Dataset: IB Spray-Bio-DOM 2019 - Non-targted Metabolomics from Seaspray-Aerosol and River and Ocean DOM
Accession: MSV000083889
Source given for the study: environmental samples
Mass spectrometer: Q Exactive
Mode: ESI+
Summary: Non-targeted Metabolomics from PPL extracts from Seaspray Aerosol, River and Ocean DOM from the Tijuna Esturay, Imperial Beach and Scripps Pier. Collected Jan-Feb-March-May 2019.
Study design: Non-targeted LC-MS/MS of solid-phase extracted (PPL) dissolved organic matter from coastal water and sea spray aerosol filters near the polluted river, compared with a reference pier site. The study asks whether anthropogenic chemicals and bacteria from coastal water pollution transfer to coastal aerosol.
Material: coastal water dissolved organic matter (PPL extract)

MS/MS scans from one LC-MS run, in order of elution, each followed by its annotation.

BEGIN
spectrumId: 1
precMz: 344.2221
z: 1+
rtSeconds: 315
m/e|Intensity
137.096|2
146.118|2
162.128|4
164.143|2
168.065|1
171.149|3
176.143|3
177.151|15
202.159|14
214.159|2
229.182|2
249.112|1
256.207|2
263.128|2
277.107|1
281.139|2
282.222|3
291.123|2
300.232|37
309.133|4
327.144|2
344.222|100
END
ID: Ion formula C21H30NO3+; adduct and structure open. Likely class: Pyridines and derivatives. Confidence 1.00.
Assigned peaks: 344.222 C21H30NO3+ (precursor); 300.232 C20H30NO+ (loss of CO2); 282.222 C20H28N+ (loss of CH2O3); 256.207 C18H26N+ (loss of C3H4O3); 214.159 C15H20N+; 202.159 C14H20N+; 177.151 C12H19N+•; 176.143 C12H18N+; 164.143 C11H18N+; 162.128 C11H16N+; 146.118 C7H16NO2+; 137.096 C9H13O+
Structure candidates for C21H29NO3 [M+H]+, most likely first: CCc1cc(CCC2(C3CCCC3)CC(=O)CC(=O)O2)cc(CC)n1 (0.30); none of these (0.70)

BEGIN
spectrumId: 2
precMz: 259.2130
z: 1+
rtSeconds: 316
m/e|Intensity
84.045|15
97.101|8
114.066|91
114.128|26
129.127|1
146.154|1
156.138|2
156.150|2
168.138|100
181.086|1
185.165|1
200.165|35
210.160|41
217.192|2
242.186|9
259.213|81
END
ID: Ion C12H27N4O2+, likely [M+H]+ of C12H26N4O2; structure open. Likely class: Carboxylic acids and derivatives. Confidence 0.85.
Assigned peaks: 259.213 C12H27N4O2+ (precursor); 242.186 C12H24N3O2+ (loss of NH3); 210.160 C11H20N3O+ (loss of CH7NO); 200.165 C11H22NO2+ (loss of CH5N3); 168.138 C10H18NO+ (loss of C2H9N3O); 114.128 C7H16N+; 114.066 C4H8N3O+; 97.101 C7H13+; 84.045 C4H6NO+

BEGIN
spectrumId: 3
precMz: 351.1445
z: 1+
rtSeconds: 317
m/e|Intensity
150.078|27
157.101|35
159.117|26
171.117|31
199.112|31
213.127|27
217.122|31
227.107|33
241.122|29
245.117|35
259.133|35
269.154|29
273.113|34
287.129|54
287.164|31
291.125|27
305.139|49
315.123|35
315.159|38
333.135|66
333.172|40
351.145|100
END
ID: Ion formula C18H23O7+; adduct and structure open. Confidence 1.00.
Assigned peaks: 351.145 C18H23O7+ (precursor); 333.135 C18H21O6+ (loss of H2O); 315.123 C18H19O5+ (loss of 2 H2O); 305.139 C17H21O5+ (loss of CH2O2); 287.129 C17H19O4+ (loss of CH2O2 + H2O); 273.113 C16H17O4+ (loss of C2H6O3); 259.133 C16H19O3+ (loss of C2H4O4); 245.117 C15H17O3+; 241.122 C16H17O2+; 227.107 C15H15O2+; 217.122 C14H17O2+; 213.127 C15H17O+; 199.112 C14H15O+; 171.117 C13H15+; 159.117 C12H15+; 157.101 C12H13+

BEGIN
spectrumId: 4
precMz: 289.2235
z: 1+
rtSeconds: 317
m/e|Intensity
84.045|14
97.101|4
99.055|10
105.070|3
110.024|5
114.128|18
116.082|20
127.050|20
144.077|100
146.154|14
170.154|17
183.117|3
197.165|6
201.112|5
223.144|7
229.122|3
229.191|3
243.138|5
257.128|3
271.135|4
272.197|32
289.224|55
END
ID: Tentative composition C13H29N4O3+. Confidence 0.52.
Assigned peaks: 289.224 C13H29N4O3+ (precursor); 272.197 C13H26N3O3+ (loss of NH3); 197.165 C11H21N2O+ (loss of C2H8N2O2); 170.154 C10H20NO+; 146.154 C8H20NO+; 144.077 C5H10N3O2+; 127.050 C5H7N2O2+; 116.082 C4H10N3O+; 114.128 C7H16N+; 110.024 C5H4NO2+; 99.055 C4H7N2O+; 84.045 C4H6NO+

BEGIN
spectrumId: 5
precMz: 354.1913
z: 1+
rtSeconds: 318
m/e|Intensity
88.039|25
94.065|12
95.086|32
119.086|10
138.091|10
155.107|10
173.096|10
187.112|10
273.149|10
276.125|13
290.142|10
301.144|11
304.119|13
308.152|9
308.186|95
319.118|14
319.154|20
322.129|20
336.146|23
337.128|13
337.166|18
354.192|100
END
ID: Ion formula C18H28NO6+; adduct and structure open. Likely class: Carboxylic acids and derivatives. Confidence 1.00.
Assigned peaks: 354.192 C18H28NO6+ (precursor); 337.166 C18H25O6+ (loss of NH3); 319.154 C18H23O5+ (loss of H2O + NH3); 308.186 C17H26NO4+ (loss of CH2O2); 301.144 C18H21O4+ (loss of 2 H2O + NH3); 273.149 C17H21O3+ (loss of CH7NO3); 187.112 C13H15O+; 173.096 C12H13O+; 155.107 C9H15O2+; 138.091 C8H12NO+; 119.086 C9H11+; 95.086 C7H11+; 94.065 C6H8N+; 88.039 C3H6NO2+

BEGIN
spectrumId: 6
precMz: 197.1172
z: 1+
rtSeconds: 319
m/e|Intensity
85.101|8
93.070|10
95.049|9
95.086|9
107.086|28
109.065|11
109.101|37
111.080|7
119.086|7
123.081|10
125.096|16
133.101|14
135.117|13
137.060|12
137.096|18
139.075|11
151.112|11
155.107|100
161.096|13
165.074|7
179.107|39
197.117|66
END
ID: Ion formula C11H17O3+; adduct and structure open. Confidence 1.00.
Assigned peaks: 197.117 C11H17O3+ (precursor); 179.107 C11H15O2+ (loss of H2O); 161.096 C11H13O+ (loss of 2 H2O); 155.107 C9H15O2+ (loss of C2H2O); 151.112 C10H15O+ (loss of CH2O2); 139.075 C8H11O2+ (loss of C3H6O); 137.096 C9H13O+ (loss of C2H4O2); 137.060 C8H9O2+ (loss of C3H8O); 135.117 C10H15+ (loss of CH2O3); 133.101 C10H13+ (loss of CH2O2 + H2O); 125.096 C8H13O+ (loss of C3H4O2); 123.081 C8H11O+ (loss of C3H6O2); 119.086 C9H11+ (loss of C2H6O3); 111.080 C7H11O+ (loss of C4H6O2); 109.101 C8H13+ (loss of C3H4O3); 109.065 C7H9O+ (loss of C4H8O2); 107.086 C8H11+ (loss of C3H6O3); 95.086 C7H11+; 95.049 C6H7O+; 93.070 C7H9+; 85.101 C6H13+

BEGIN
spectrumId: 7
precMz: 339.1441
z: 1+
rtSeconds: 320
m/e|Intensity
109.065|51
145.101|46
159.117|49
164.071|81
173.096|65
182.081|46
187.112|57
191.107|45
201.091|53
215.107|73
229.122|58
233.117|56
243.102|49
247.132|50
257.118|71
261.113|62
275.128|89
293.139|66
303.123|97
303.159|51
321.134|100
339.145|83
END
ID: Ion C17H23O7+, likely [M+H]+ of C17H22O7; structure open. Confidence 0.80.
Assigned peaks: 339.145 C17H23O7+ (precursor); 321.134 C17H21O6+ (loss of H2O); 303.123 C17H19O5+ (loss of 2 H2O); 293.139 C16H21O5+ (loss of CH2O2); 275.128 C16H19O4+ (loss of CH2O2 + H2O); 261.113 C15H17O4+ (loss of C2H6O3); 257.118 C16H17O3+ (loss of CH6O4); 243.102 C15H15O3+ (loss of C2H8O4); 233.117 C14H17O3+; 229.122 C15H17O2+; 215.107 C14H15O2+; 201.091 C13H13O2+; 191.107 C12H15O2+; 187.112 C13H15O+; 173.096 C12H13O+; 159.117 C12H15+; 145.101 C11H13+; 109.065 C7H9O+

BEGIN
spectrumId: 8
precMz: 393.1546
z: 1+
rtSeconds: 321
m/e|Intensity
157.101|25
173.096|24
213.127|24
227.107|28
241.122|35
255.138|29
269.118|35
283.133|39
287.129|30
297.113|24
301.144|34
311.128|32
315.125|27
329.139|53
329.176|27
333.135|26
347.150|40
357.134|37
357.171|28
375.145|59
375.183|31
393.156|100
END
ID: Ion formula C20H25O8+; adduct and structure open. Confidence 1.00.
Assigned peaks: 393.156 C20H25O8+ (precursor); 375.145 C20H23O7+ (loss of H2O); 357.134 C20H21O6+ (loss of 2 H2O); 347.150 C19H23O6+ (loss of CH2O2); 329.139 C19H21O5+ (loss of CH2O2 + H2O); 311.128 C19H19O4+ (loss of CH6O4); 301.144 C18H21O4+ (loss of C2H4O4); 297.113 C18H17O4+ (loss of C2H8O4); 287.129 C17H19O4+; 283.133 C18H19O3+; 269.118 C17H17O3+; 255.138 C17H19O2+; 241.122 C16H17O2+; 227.107 C15H15O2+; 213.127 C15H17O+; 173.096 C12H13O+; 157.101 C12H13+

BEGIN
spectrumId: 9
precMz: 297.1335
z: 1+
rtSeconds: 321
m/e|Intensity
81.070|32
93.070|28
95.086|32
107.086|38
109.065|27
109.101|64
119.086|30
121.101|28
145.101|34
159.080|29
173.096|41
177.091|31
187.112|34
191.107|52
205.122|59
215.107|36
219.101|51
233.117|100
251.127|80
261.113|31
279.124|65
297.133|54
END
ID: Ion C15H21O6+, likely [M+H]+ of C15H20O6; structure open. Confidence 0.96.
Assigned peaks: 297.133 C15H21O6+ (precursor); 261.113 C15H17O4+ (loss of 2 H2O); 251.127 C14H19O4+ (loss of CH2O2); 233.117 C14H17O3+ (loss of CH2O2 + H2O); 219.101 C13H15O3+ (loss of C2H6O3); 215.107 C14H15O2+ (loss of CH6O4); 205.122 C13H17O2+ (loss of C2H4O4); 191.107 C12H15O2+; 187.112 C13H15O+; 177.091 C11H13O2+; 173.096 C12H13O+; 159.080 C11H11O+; 145.101 C11H13+; 121.101 C9H13+; 119.086 C9H11+; 109.101 C8H13+; 109.065 C7H9O+; 107.086 C8H11+; 95.086 C7H11+; 93.070 C7H9+; 81.070 C6H9+

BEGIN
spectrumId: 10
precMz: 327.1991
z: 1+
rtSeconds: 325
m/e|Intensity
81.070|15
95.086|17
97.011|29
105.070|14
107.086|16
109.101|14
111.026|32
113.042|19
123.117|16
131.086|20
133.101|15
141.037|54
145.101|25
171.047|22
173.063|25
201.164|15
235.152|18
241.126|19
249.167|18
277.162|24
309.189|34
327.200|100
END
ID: Ion formula C18H31O3S+; adduct and structure open. Confidence 0.95.
Assigned peaks: 327.200 C18H31O3S+ (precursor); 309.189 C18H29O2S+ (loss of H2O); 277.162 C17H25OS+ (loss of CH6O2); 249.167 C16H25S+ (loss of C2H6O3); 241.126 C13H21O2S+ (loss of C5H10O); 235.152 C15H23S+ (loss of C3H8O3); 201.164 C15H21+; 173.063 C8H13O2S+; 171.047 C8H11O2S+; 145.101 C11H13+; 141.037 C7H9OS+; 133.101 C10H13+; 131.086 C10H11+; 123.117 C9H15+; 113.042 C6H9S+; 111.026 C6H7S+; 109.101 C8H13+; 107.086 C8H11+; 105.070 C8H9+; 97.011 C5H5S+; 95.086 C7H11+; 81.070 C6H9+

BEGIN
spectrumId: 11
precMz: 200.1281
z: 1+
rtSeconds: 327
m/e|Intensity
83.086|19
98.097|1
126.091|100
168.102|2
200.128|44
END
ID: Ion C10H18NO3+, likely [M+H]+ of C10H17NO3; structure open. Confidence 0.96.
Assigned peaks: 200.128 C10H18NO3+ (precursor); 126.091 C7H12NO+ (loss of C3H6O2); 83.086 C6H11+

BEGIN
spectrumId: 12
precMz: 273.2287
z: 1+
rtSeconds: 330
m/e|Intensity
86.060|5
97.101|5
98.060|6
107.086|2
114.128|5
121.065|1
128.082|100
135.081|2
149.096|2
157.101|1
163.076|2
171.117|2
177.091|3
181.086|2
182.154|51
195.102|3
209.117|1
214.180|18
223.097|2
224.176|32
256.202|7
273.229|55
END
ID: Ion C13H29N4O2+, likely [M+H]+ of C13H28N4O2; structure open. Confidence 0.93.
Assigned peaks: 273.229 C13H29N4O2+ (precursor); 256.202 C13H26N3O2+ (loss of NH3); 224.176 C12H22N3O+ (loss of CH7NO); 214.180 C12H24NO2+ (loss of CH5N3); 182.154 C11H20NO+ (loss of C2H9N3O); 128.082 C5H10N3O+; 114.128 C7H16N+; 98.060 C5H8NO+; 97.101 C7H13+; 86.060 C4H8NO+
Structure candidates for C13H28N4O2 [M+H]+, most likely first: 3-carbamimidamido-N-(2-methoxyheptyl)-2-methylpropanamide, CCCCCC(CNC(=O)C(C)CNC(=N)N)OC (0.21); CCCCCC(CNC(=O)C(C)CNC=NN)OC (0.17); none of these (0.62)
